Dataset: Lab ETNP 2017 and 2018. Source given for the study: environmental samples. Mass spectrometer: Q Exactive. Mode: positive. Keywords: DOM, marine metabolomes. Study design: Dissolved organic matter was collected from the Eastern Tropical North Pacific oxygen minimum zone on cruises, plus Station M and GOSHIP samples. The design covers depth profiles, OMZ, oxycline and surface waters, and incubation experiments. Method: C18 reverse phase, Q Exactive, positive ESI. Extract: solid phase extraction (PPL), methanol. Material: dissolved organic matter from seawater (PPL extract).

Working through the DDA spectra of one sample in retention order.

{"id": "F1", "precursor_mz": 440.2279, "precursor_charge": "1+", "rt_sec": 496, "mass_to_charge": [267.1382,271.1328,285.1478,299.1641,303.1584,313.1430,317.1750,327.1604,331.1538,345.1701,359.1474,359.1892,363.1836,373.1649,377.1982,391.1781,405.1909,423.2042], "y": [38,39,44,40,41,56,34,46,46,81,41,45,51,63,37,86,100,58], "assignment": ["","","","C19H23O3+","C18H23O4+","C19H21O4+","C19H25O4+","C20H23O4+","C19H23O5+","C20H25O5+","C20H23O6+","","","C21H25O6+","C21H29O6+","","C22H29O7+",""]}
Call: C22H34NO8+; most likely C22H30O8 as [M+NH4]+. No structure assigned.

{"id": "F2", "precursor_mz": 367.1758, "precursor_charge": "1+", "rt_sec": 497, "mass_to_charge": [95.0493,121.1009,145.1014,149.0963,159.1175,161.0963,173.0962,187.1119,191.1070,215.1073,229.1231,247.1331,257.1186,271.1331,275.1282,289.1440,317.1378,335.1487], "y": [77,44,42,100,50,43,52,55,39,67,60,50,45,41,62,62,46,52], "assignment": ["C6H7O+","C9H13+","C11H13+","C10H13O+","C12H15+","C11H13O+","C12H13O+","C13H15O+","C12H15O2+","C14H15O2+","C15H17O2+","C15H19O3+","C16H17O3+","C17H19O3+","C16H19O4+","C17H21O4+","C18H21O5+","C18H23O6+"]}
Call: The ion is C19H27O7+.

{"id": "F3", "precursor_mz": 363.1809, "precursor_charge": "1+", "rt_sec": 500, "mass_to_charge": [145.1008,157.1009,197.1329,198.1489,215.1072,225.1288,229.1225,243.1384,257.1536,276.0598,285.1480,299.1637,303.1585,313.1430,317.1748,331.1544,345.1696,363.1795], "y": [34,32,37,38,31,34,36,42,43,32,72,42,44,35,33,48,55,100], "assignment": ["C11H13+","C12H13+","C15H17+","","C14H15O2+","","C15H17O2+","C16H19O2+","C17H21O2+","","C18H21O3+","C19H23O3+","C18H23O4+","C19H21O4+","C19H25O4+","C19H23O5+","C20H25O5+","C20H27O6+ (precursor)"]}
Call: The ion is C20H27O6+.

{"id": "F4", "precursor_mz": 379.1756, "precursor_charge": "1+", "rt_sec": 501, "mass_to_charge": [157.1016,159.1168,171.1168,199.1110,227.1069,241.1221,255.1375,259.1325,273.1480,283.1326,287.1277,301.1431,301.1795,319.1536,329.1381,361.1627,362.1656,379.1732], "y": [30,29,40,40,31,42,37,34,36,34,37,54,32,30,30,34,27,100], "assignment": ["C12H13+","C12H15+","C13H15+","C14H15O+","C15H15O2+","C16H17O2+","C17H19O2+","C16H19O3+","C17H21O3+","C18H19O3+","C17H19O4+","C18H21O4+","C19H25O3+","C18H23O5+","C19H21O5+","C20H25O6+","","C20H27O7+ (precursor)"]}
Call: The ion is C20H27O7+.

{"id": "F5", "precursor_mz": 426.2119, "precursor_charge": "1+", "rt_sec": 502, "mass_to_charge": [229.1222,243.1378,257.1173,271.1330,285.1492,289.1436,299.1275,303.1593,313.1436,317.1381,331.1542,345.1698,349.1646,359.1491,377.1589,391.1708,391.2137,409.1834], "y": [36,33,31,48,36,40,44,37,31,44,70,35,37,51,100,79,37,61], "assignment": ["C15H17O2+","C16H19O2+","","","C18H21O3+","C17H21O4+","C18H19O4+","C18H23O4+","C19H21O4+","C18H21O5+","C19H23O5+","C20H25O5+","C19H25O6+","C20H23O6+","C20H25O7+","","",""]}
Call: C21H32NO8+; most likely C21H28O8 as [M+NH4]+. No structure assigned.

{"id": "F6", "precursor_mz": 377.1964, "precursor_charge": "1+", "rt_sec": 505, "mass_to_charge": [183.1169,239.1424,253.1585,257.1544,267.1375,271.1679,281.1535,285.1479,299.1637,313.1795,317.1379,317.1749,327.1573,331.1905,341.1747,345.1693,359.1854,377.1963], "y": [23,22,24,31,25,29,35,32,68,38,22,32,35,27,69,28,97,100], "assignment": ["C14H15+","C17H19O+","C18H21O+","C17H21O2+","C18H19O2+","C18H23O2+","C19H21O2+","C18H21O3+","C19H23O3+","C20H25O3+","C18H21O5+","C19H25O4+","C20H23O4+","C20H27O4+","C21H25O4+","C20H25O5+","C21H27O5+","C21H29O6+ (precursor)"]}
Call: The ion is C21H29O6+. Likely class: Prenol lipids.

{"id": "F7", "precursor_mz": 419.2066, "precursor_charge": "1+", "rt_sec": 506, "mass_to_charge": [83.0493,145.1014,157.1013,171.1172,173.0962,185.0956,197.1325,267.1385,281.1533,295.1690,299.1629,313.1800,341.1752,359.1866,369.1713,373.2015,387.1813,401.1966], "y": [52,60,56,59,50,52,52,62,71,51,52,60,100,68,66,69,74,98], "assignment": ["C5H7O+","C11H13+","C12H13+","C13H15+","C12H13O+","C13H13O+","C15H17+","C18H19O2+","C19H21O2+","C20H23O2+","C19H23O3+","C20H25O3+","C21H25O4+","C21H27O5+","C22H25O5+","C22H29O5+","C22H27O6+","C23H29O6+"]}
Call: The ion is C23H31O7+. Likely class: Prenol lipids.

{"id": "F8", "precursor_mz": 363.1807, "precursor_charge": "1+", "rt_sec": 506, "mass_to_charge": [183.1161,197.1325,225.1277,229.1228,239.1423,243.1373,257.1532,267.1381,271.1333,271.1682,285.1482,299.1642,303.1588,313.1434,317.1744,331.1542,345.1696,363.1798], "y": [24,28,31,22,29,30,39,24,24,26,50,24,33,27,29,42,46,100], "assignment": ["C14H15+","C15H17+","C16H17O+","C15H17O2+","C17H19O+","C16H19O2+","C17H21O2+","C18H19O2+","C17H19O3+","C18H23O2+","C18H21O3+","C19H23O3+","C18H23O4+","C19H21O4+","C19H25O4+","C19H23O5+","C20H25O5+","C20H27O6+ (precursor)"]}
Call: The ion is C20H27O6+.

{"id": "F9", "precursor_mz": 410.2170, "precursor_charge": "1+", "rt_sec": 508, "mass_to_charge": [213.1276,255.1374,269.1542,273.1479,283.1324,287.1642,297.1479,301.1432,315.1578,319.1534,329.1747,329.2101,333.1695,343.1546,347.1852,361.1651,375.1797,393.1908], "y": [21,47,31,31,30,36,31,34,63,35,40,21,57,67,52,59,100,65], "assignment": ["C15H17O+","","C18H21O2+","C17H21O3+","C18H19O3+","C18H23O3+","C19H21O3+","C18H21O4+","C19H23O4+","C18H23O5+","C20H25O4+","","C19H25O5+","C20H23O5+","C20H27O5+","C20H25O6+","C21H27O6+","C21H29O7+"]}
Call: C21H32NO7+; most likely C21H28O7 as [M+NH4]+. No structure assigned.

{"id": "F10", "precursor_mz": 377.1964, "precursor_charge": "1+", "rt_sec": 511, "mass_to_charge": [95.0854,211.1123,239.1426,257.1177,257.1543,267.1383,271.1328,271.1680,281.1543,285.1489,299.1635,313.1800,317.1376,317.1740,327.1588,345.1703,359.1862,377.1959], "y": [38,27,36,33,35,28,29,38,33,32,47,29,27,46,39,53,56,100], "assignment": ["C7H11+","C15H15O+","C17H19O+","C16H17O3+","C17H21O2+","C18H19O2+","C17H19O3+","C18H23O2+","C19H21O2+","C18H21O3+","C19H23O3+","C20H25O3+","C18H21O5+","C19H25O4+","C20H23O4+","C20H25O5+","C21H27O5+","C21H29O6+ (precursor)"]}
Call: The ion is C21H29O6+.

{"id": "F11", "precursor_mz": 375.1806, "precursor_charge": "1+", "rt_sec": 514, "mass_to_charge": [145.1008,171.1168,213.1274,223.1129,227.1064,237.1266,241.1227,255.1378,269.1535,283.1313,297.1481,297.1847,315.1580,315.1958,343.1531,357.1695,357.2072,375.1797], "y": [16,19,17,16,15,20,15,20,20,17,33,16,31,15,26,22,22,100], "assignment": ["C11H13+","C13H15+","C15H17O+","C16H15O+","C15H15O2+","C17H17O+","C16H17O2+","C17H19O2+","C18H21O2+","","C19H21O3+","C20H25O2+","C19H23O4+","","C20H23O5+","C21H25O5+","","C21H27O6+ (precursor)"]}
Call: The ion is C21H27O6+.

{"id": "F12", "precursor_mz": 410.2173, "precursor_charge": "1+", "rt_sec": 515, "mass_to_charge": [157.1021,255.1377,269.1535,273.1486,283.1323,287.1642,297.1485,301.1432,315.1584,329.1744,333.1691,343.1536,343.1918,347.1850,361.1647,375.1778,375.2184,393.1920], "y": [28,26,31,34,27,31,37,39,76,35,58,56,25,76,77,81,33,100], "assignment": ["C12H13+","","C18H21O2+","C17H21O3+","C18H19O3+","C18H23O3+","C19H21O3+","C18H21O4+","C19H23O4+","C20H25O4+","C19H25O5+","C20H23O5+","","C20H27O5+","C20H25O6+","","","C21H29O7+"]}
Call: C21H32NO7+; most likely C21H28O7 as [M+NH4]+. No structure assigned.

{"id": "F13", "precursor_mz": 347.1857, "precursor_charge": "1+", "rt_sec": 516, "mass_to_charge": [121.1012,133.1009,157.1009,159.1168,161.1327,199.1481,201.1270,205.1223,221.1536,227.1431,229.1227,241.1586,245.1539,259.1697,269.1537,287.1640,329.1746,347.1853], "y": [59,20,16,43,29,21,24,29,49,21,24,24,28,19,27,29,23,100], "assignment": ["C9H13+","C10H13+","C12H13+","C12H15+","C12H17+","C15H19+","C14H17O+","C13H17O2+","C14H21O2+","C16H19O+","C15H17O2+","C17H21O+","C16H21O2+","C17H23O2+","C18H21O2+","C18H23O3+","C20H25O4+","C20H27O5+ (precursor)"]}
Call: The ion is C20H27O5+.

{"id": "F14", "precursor_mz": 393.1912, "precursor_charge": "1+", "rt_sec": 517, "mass_to_charge": [133.1014,157.1015,159.0805,171.1168,213.1281,241.1242,255.1382,269.1537,273.1488,297.1485,301.1426,315.1587,333.1703,343.1541,361.1639,375.1787,376.1835,393.1909], "y": [23,24,19,26,20,34,37,20,21,32,30,29,28,25,37,38,19,100], "assignment": ["C10H13+","C12H13+","C11H11O+","C13H15+","C15H17O+","","C17H19O2+","C18H21O2+","C17H21O3+","C19H21O3+","C18H21O4+","C19H23O4+","C19H25O5+","C20H23O5+","C20H25O6+","C21H27O6+","","C21H29O7+ (precursor)"]}
Call: The ion is C21H29O7+.

{"id": "F15", "precursor_mz": 405.1910, "precursor_charge": "1+", "rt_sec": 518, "mass_to_charge": [145.1012,157.1014,225.1275,239.1062,253.1224,267.1373,285.1487,295.1318,299.1639,309.1468,313.1424,327.1586,327.1954,345.1696,355.1542,359.1833,373.1630,405.1906], "y": [13,16,12,14,12,23,14,15,13,12,13,20,20,16,13,19,18,100], "assignment": ["C11H13+","C12H13+","C16H17O+","C16H15O2+","C17H17O2+","C18H19O2+","C18H21O3+","C19H19O3+","C19H23O3+","C20H21O3+","C19H21O4+","C20H23O4+","C21H27O3+","C20H25O5+","C21H23O5+","","C21H25O6+","C22H29O7+ (precursor)"]}
Call: C22H29O7+; most likely C22H28O7 as [M+H]+. No structure assigned.
Candidates for C22H28O7 [M+H]+, with the chance of each: COC(=O)C1CC(OC)C(=O)C2C1(C)CCC1C(=O)OC(c3ccoc3)CC12C: 0.26; something else: 0.74

{"id": "F16", "precursor_mz": 363.1807, "precursor_charge": "1+", "rt_sec": 519, "mass_to_charge": [157.1014,159.1168,173.0963,183.1171,211.1123,225.1279,229.1220,243.1378,257.1533,271.1333,271.1689,285.1484,299.1635,303.1589,313.1420,331.1533,345.1698,363.1795], "y": [35,33,31,34,35,35,34,37,51,46,32,59,36,45,31,38,55,100], "assignment": ["C12H13+","C12H15+","C12H13O+","C14H15+","C15H15O+","C16H17O+","C15H17O2+","C16H19O2+","C17H21O2+","C17H19O3+","C18H23O2+","C18H21O3+","C19H23O3+","C18H23O4+","C19H21O4+","C19H23O5+","C20H25O5+","C20H27O6+ (precursor)"]}
Call: C20H27O6+; most likely C20H26O6 as [M+H]+. No structure assigned.

{"id": "F17", "precursor_mz": 449.2172, "precursor_charge": "1+", "rt_sec": 520, "mass_to_charge": [95.0854,107.0857,119.0858,123.0803,133.1015,135.0801,161.0965,173.0955,225.1282,283.1341,283.1689,311.1645,325.1799,339.1586,357.1703,371.1867,399.1795,431.2050], "y": [95,52,46,83,86,80,53,49,44,48,45,83,100,91,49,52,45,99], "assignment": ["C7H11+","C8H11+","C9H11+","C8H11O+","C10H13+","C9H11O+","C11H13O+","C12H13O+","C16H17O+","C18H19O3+","C19H23O2+","C20H23O3+","C21H25O3+","C21H23O4+","C21H25O5+","C22H27O5+","C23H27O6+","C24H31O7+"]}
Call: C24H33O8+; most likely C24H32O8 as [M+H]+. No structure assigned.

{"id": "F18", "precursor_mz": 410.2173, "precursor_charge": "1+", "rt_sec": 521, "mass_to_charge": [229.1228,255.1385,283.1319,287.1645,297.1480,301.1433,301.2166,315.1589,329.1744,333.1693,343.1540,347.1850,347.2220,357.1690,361.1643,375.1805,375.2183,393.1901], "y": [27,29,22,32,46,39,22,58,30,45,48,47,23,42,64,100,22,77], "assignment": ["C15H17O2+","","C18H19O3+","C18H23O3+","C19H21O3+","C18H21O4+","C20H29O2+","C19H23O4+","C20H25O4+","C19H25O5+","C20H23O5+","C20H27O5+","","C21H25O5+","C20H25O6+","C21H27O6+","","C21H29O7+"]}
Call: C21H32NO7+; most likely C21H28O7 as [M+NH4]+. No structure assigned.

{"id": "F19", "precursor_mz": 347.1858, "precursor_charge": "1+", "rt_sec": 522, "mass_to_charge": [109.1013,145.1012,157.1014,171.1168,187.1119,213.1271,227.1426,241.1226,241.1578,269.1534,273.1485,283.1691,287.1643,297.1484,301.1796,315.1587,329.1747,347.1856], "y": [32,35,24,32,23,24,28,23,24,46,23,27,56,33,46,30,68,100], "assignment": ["C8H13+","C11H13+","C12H13+","C13H15+","C13H15O+","C15H17O+","C16H19O+","C16H17O2+","C17H21O+","C18H21O2+","C17H21O3+","C19H23O2+","C18H23O3+","C19H21O3+","C19H25O3+","C19H23O4+","C20H25O4+","C20H27O5+ (precursor)"]}
Call: The ion is C20H27O5+.

{"id": "F20", "precursor_mz": 377.1964, "precursor_charge": "1+", "rt_sec": 527, "mass_to_charge": [121.1014,211.1121,211.1487,225.1277,229.1228,239.1430,257.1532,267.1382,271.1693,281.1535,285.1492,299.1639,317.1756,327.1590,331.1905,345.1697,359.1854,377.1961], "y": [26,29,27,30,26,35,29,27,34,30,35,52,37,33,30,58,47,100], "assignment": ["C9H13+","C15H15O+","C16H19+","C16H17O+","C15H17O2+","C17H19O+","C17H21O2+","C18H19O2+","C18H23O2+","C19H21O2+","C18H21O3+","C19H23O3+","C19H25O4+","C20H23O4+","C20H27O4+","C20H25O5+","C21H27O5+","C21H29O6+ (precursor)"]}
Call: The ion is C21H29O6+.
